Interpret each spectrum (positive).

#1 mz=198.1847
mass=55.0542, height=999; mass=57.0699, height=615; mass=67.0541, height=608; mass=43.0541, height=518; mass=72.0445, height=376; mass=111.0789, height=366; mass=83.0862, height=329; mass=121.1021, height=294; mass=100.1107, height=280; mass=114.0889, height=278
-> The ion is C12H24NO+. RT = 6269 s.
Ranked candidates: Azacyclotridecan-2-one, O=C1CCCCCCCCCCCN1 as [M+H]+ (0.35) | 3-hydroxydodecanamide, CCCCCCCCCC(O)CC(N)=O as [M+H-H2O]+ (0.05) | other (0.60)
Peaks: 43.0541 C3H7+ | 55.0542 C4H7+ | 57.0699 C4H9+ | 67.0541 C5H7+ | 72.0445 C3H6NO+ | 83.0862 C6H11+

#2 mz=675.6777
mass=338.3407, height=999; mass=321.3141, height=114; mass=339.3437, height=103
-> The ion is C44H87N2O2+. RT = 6125 s.
Peaks: 321.3141 C22H41O+ | 338.3407 C22H44NO+

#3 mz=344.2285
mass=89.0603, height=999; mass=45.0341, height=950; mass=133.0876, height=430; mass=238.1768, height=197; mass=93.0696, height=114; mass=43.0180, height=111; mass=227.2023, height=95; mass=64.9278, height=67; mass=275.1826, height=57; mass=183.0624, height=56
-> The ion is C14H34NO8+. Likely class: Organooxygen compounds. RT = 6457 s.
Peaks: 43.0180 C2H3O+ | 45.0341 C2H5O+ | 89.0603 C4H9O2+ | 93.0696 C7H9+

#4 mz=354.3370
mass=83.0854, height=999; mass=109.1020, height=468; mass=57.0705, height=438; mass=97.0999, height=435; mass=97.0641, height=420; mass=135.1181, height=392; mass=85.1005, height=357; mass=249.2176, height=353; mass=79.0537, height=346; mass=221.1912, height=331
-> The ion is C22H44NO2+. RT = 6302 s.
Peaks: 57.0705 C4H9+ | 79.0537 C6H7+ | 83.0854 C6H11+ | 85.1005 C6H13+ | 97.0641 C6H9O+ | 109.1020 C8H13+

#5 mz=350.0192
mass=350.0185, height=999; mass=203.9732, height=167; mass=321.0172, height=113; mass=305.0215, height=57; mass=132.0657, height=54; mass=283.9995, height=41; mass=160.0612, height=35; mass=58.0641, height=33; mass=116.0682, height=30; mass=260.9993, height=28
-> Formula C8H10ClF2N3O8 ([M+H]+), rings plus double bonds: 4. No structure assigned. RT = 3806 s.
Peaks: 132.0657 C5H10NO3+ | 160.0612 C6H10NO4+ | 350.0185 precursor

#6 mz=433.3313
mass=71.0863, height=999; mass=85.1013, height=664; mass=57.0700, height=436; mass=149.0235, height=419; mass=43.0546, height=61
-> The ion is C27H45O4+. Likely class: Benzene and substituted derivatives. RT = 6130 s.
Peaks: 43.0546 C3H7+ | 57.0700 C4H9+ | 71.0863 C5H11+ | 85.1013 C6H13+ | 149.0235 C8H5O3+

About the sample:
Source: Homo sapiens
Acquired on: 6545 Q-TOF LC/MS
Dose: 10 uL injection
Title: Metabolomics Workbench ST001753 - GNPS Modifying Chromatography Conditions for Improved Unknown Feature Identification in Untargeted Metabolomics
